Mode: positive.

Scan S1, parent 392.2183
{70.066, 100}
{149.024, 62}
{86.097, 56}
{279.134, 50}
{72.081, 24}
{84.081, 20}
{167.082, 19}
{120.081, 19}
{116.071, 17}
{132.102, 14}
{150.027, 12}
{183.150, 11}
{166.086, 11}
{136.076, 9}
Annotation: Likely formula C20H29N3O5 ([M+H]+, ion C20H30N3O5+). Confidence 0.93. Retention time: 2.4 min.
Peak formulas, by exact mass: 70.066: C4H8N+; 72.081: C4H10N+; 84.081: C5H10N+; 86.097: C5H12N+; 116.071: C5H10NO2+; 120.081: C8H10N+; 132.102: C6H14NO2+; 136.076: C8H10NO+; 149.024: C8H5O3+; 166.086: C9H12NO2+; 167.082: C8H11N2O2+; 183.150: C10H19N2O+; 279.134: C14H19N2O4+
Ranked candidates for C20H29N3O5 [M+H]+: Leu-Pro-Tyr, CC(C)CC(N)C(=O)N1CCCC1C(=O)NC(Cc1ccc(O)cc1)C(=O)O, p=0.06; Ile-Pro-Tyr, CCC(C)C(N)C(=O)N1CCCC1C(=O)NC(Cc1ccc(O)cc1)C(=O)O, p=0.03; Leu-Tyr-Pro, CC(C)CC(N)C(=O)NC(Cc1ccc(O)cc1)C(=O)N1CCCC1C(=O)O, p=0.03; something else, p=0.88

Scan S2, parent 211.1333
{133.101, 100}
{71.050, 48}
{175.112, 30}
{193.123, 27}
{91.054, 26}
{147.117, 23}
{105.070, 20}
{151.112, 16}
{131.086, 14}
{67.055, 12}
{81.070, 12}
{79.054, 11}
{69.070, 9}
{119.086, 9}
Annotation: Ion formula C12H19O3+; adduct and structure open. Confidence 1.00. Retention time: 2.4 min.
Peak formulas, by exact mass: 67.055: C5H7+; 69.070: C5H9+; 71.050: C4H7O+; 79.054: C6H7+; 81.070: C6H9+; 91.054: C7H7+; 105.070: C8H9+; 119.086: C9H11+ (loss of C3H8O3); 131.086: C10H11+ (loss of C2H8O3); 133.101: C10H13+ (loss of C2H6O3); 147.117: C11H15+ (loss of CH2O2 + H2O); 151.112: C10H15O+ (loss of C2H4O2); 175.112: C12H15O+ (loss of 2 H2O); 193.123: C12H17O2+ (loss of H2O)

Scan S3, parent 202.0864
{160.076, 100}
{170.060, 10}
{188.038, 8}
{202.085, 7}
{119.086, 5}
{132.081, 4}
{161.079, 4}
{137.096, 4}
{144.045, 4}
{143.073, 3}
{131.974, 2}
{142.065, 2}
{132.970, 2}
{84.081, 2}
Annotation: Best ion formula, uncertain: C12H12NO2+. Confidence 0.50. Retention time: 2.4 min.
Peak formulas, by exact mass: 119.086: C9H11+ (loss of C3HNO2); 132.081: C9H10N+ (loss of C3H2O2); 160.076: C10H10NO+ (loss of C2H2O); 170.060: C11H8NO+ (loss of CH4O); 202.085: C12H12NO2+ precursor

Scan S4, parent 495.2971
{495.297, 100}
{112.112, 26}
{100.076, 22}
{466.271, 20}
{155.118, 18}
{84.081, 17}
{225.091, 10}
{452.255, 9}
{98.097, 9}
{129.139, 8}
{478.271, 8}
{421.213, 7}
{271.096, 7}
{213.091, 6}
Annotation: Likely formula C28H38N4O4 ([M+H]+, ion C28H39N4O4+). Confidence 0.98. Retention time: 2.4 min.
Peak formulas, by exact mass: 84.081: C5H10N+; 98.097: C6H12N+; 100.076: C5H10NO+; 112.112: C7H14N+; 129.139: C7H17N2+; 155.118: C8H15N2O+; 213.091: C14H13O2+; 225.091: C15H13O2+; 271.096: C16H15O4+; 421.213: C25H29N2O4+ (loss of C3H10N2); 452.255: C26H34N3O4+ (loss of C2H5N); 466.271: C27H36N3O4+ (loss of CH3N); 478.271: C28H36N3O4+ (loss of NH3); 495.297: C28H39N4O4+ precursor
Ranked candidates for C28H38N4O4 [M+H]+: O=C1CC2NCCCNCCCCN(CCCN1)C(=O)CCc1ccc(O)c(c1)Oc1ccc2cc1 (in silico), p=0.18; something else, p=0.82

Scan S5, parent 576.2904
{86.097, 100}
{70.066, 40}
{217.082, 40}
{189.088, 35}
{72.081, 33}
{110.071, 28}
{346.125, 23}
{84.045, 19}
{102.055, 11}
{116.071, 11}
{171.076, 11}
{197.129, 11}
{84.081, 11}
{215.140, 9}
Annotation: Likely formula C24H41N5O11 ([M+H]+, ion C24H42N5O11+). Confidence 0.93. Retention time: 2.5 min.
Peak formulas, by exact mass: 70.066: C4H8N+; 72.081: C4H10N+; 84.045: C4H6NO+; 84.081: C5H10N+; 86.097: C5H12N+; 102.055: C4H8NO2+; 110.071: C5H8N3+; 116.071: C5H10NO2+; 171.076: C7H11N2O3+; 189.088: C7H13N2O4+; 197.129: C10H17N2O2+; 215.140: C10H19N2O3+; 217.082: C8H13N2O5+; 346.125: C13H20N3O8+

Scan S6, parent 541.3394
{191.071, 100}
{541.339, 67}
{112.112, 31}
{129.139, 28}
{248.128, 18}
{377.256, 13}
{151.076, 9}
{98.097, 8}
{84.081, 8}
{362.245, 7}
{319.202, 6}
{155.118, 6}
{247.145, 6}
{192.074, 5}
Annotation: Likely formula C30H44N4O5 ([M+H]+, ion C30H45N4O5+). Confidence 0.90. Retention time: 2.5 min.
Peak formulas, by exact mass: 84.081: C5H10N+; 98.097: C6H12N+; 112.112: C7H14N+; 129.139: C7H17N2+; 151.076: C9H11O2+; 155.118: C8H15N2O+; 191.071: C11H11O3+; 247.145: C14H19N2O2+; 248.128: C14H18NO3+; 319.202: C18H27N2O3+; 362.245: C20H32N3O3+; 377.256: C20H33N4O3+; 541.339: C30H45N4O5+ precursor

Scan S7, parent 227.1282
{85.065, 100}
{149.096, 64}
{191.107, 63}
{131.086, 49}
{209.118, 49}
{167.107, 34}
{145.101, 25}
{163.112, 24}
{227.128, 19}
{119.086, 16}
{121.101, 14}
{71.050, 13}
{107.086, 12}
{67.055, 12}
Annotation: [M+H]+ of C12H18O4. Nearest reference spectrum 12-hydroxyjasmonic acid, O=C(O)CC1CCC(=O)C1CC=CCCO; the fit is partial, so an isomer is as likely. Retention time: 2.5 min.
Peak formulas, by exact mass: 67.055: C5H7+; 71.050: C4H7O+; 85.065: C5H9O+; 119.086: C9H11+; 131.086: C10H11+ (loss of C2H8O4); 145.101: C11H13+ (loss of CH6O4); 149.096: C10H13O+ (loss of C2H6O3); 163.112: C11H15O+ (loss of CH2O2 + H2O); 167.107: C10H15O2+ (loss of C2H4O2); 191.107: C12H15O2+ (loss of 2 H2O); 209.118: C12H17O3+ (loss of H2O); 227.128: C12H19O4+ precursor

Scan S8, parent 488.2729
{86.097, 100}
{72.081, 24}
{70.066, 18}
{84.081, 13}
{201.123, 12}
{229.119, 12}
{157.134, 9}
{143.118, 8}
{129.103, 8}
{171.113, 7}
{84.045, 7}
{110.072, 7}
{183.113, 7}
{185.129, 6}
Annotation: Likely formula C21H37N5O8 ([M+H]+, ion C21H38N5O8+). Confidence 0.96. Retention time: 2.5 min.
Peak formulas, by exact mass: 70.066: C4H8N+; 72.081: C4H10N+; 84.045: C4H6NO+; 84.081: C5H10N+; 86.097: C5H12N+; 110.072: C5H8N3+; 129.103: C6H13N2O+; 143.118: C7H15N2O+; 157.134: C8H17N2O+; 171.113: C8H15N2O2+; 183.113: C9H15N2O2+; 185.129: C9H17N2O2+; 201.123: C9H17N2O3+; 229.119: C10H17N2O4+

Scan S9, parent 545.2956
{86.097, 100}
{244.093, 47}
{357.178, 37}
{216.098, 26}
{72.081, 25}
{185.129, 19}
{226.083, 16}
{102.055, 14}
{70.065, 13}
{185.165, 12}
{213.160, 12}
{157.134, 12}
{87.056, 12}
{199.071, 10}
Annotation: Likely formula C23H40N6O9 ([M+H]+, ion C23H41N6O9+). Class: Carboxylic acids and derivatives. Confidence 0.92. Retention time: 2.6 min.
Peak formulas, by exact mass: 70.065: C4H8N+; 72.081: C4H10N+; 86.097: C5H12N+; 87.056: C3H7N2O+; 102.055: C4H8NO2+; 157.134: C8H17N2O+; 185.129: C9H17N2O2+; 185.165: C10H21N2O+; 199.071: C8H11N2O4+; 213.160: C11H21N2O2+; 216.098: C8H14N3O4+; 226.083: C9H12N3O4+; 244.093: C9H14N3O5+; 357.178: C15H25N4O6+

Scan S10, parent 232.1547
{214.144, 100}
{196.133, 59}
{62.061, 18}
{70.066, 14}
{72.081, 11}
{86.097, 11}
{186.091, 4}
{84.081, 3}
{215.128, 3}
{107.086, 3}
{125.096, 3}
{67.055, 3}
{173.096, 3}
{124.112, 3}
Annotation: Ion formula C11H22NO4+; adduct and structure open. Confidence 1.00. Retention time: 2.6 min.
Peak formulas, by exact mass: 62.061: C2H8NO+; 70.066: C4H8N+; 72.081: C4H10N+; 86.097: C5H12N+; 196.133: C11H18NO2+ (loss of 2 H2O); 214.144: C11H20NO3+ (loss of H2O)

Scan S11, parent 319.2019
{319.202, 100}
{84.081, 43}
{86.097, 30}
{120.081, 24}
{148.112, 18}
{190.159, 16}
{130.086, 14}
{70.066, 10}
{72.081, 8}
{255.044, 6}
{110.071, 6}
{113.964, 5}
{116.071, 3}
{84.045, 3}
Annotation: Formula only (level 4): C18H26N2O3, [M+H]+. Retention time: 2.6 min.
Peak formulas, by exact mass: 70.066: C4H8N+; 72.081: C4H10N+; 84.045: C4H6NO+; 84.081: C5H10N+; 86.097: C5H12N+; 116.071: C5H10NO2+; 120.081: C8H10N+; 130.086: C6H12NO2+; 148.112: C10H14N+; 190.159: C13H20N+; 319.202: C18H27N2O3+ precursor

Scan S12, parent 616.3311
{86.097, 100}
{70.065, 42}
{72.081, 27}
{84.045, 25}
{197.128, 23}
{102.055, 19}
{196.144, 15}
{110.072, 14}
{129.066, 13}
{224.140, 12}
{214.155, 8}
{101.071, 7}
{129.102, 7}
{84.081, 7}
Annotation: Likely formula C26H45N7O10 ([M+H]+, ion C26H46N7O10+). Confidence 0.94. Retention time: 2.6 min.
Peak formulas, by exact mass: 70.065: C4H8N+; 72.081: C4H10N+; 84.045: C4H6NO+; 84.081: C5H10N+; 86.097: C5H12N+; 101.071: C4H9N2O+; 102.055: C4H8NO2+; 110.072: C5H8N3+; 129.066: C5H9N2O2+; 129.102: C6H13N2O+; 196.144: C10H18N3O+; 197.128: C10H17N2O2+; 214.155: C10H20N3O2+; 224.140: C11H18N3O2+
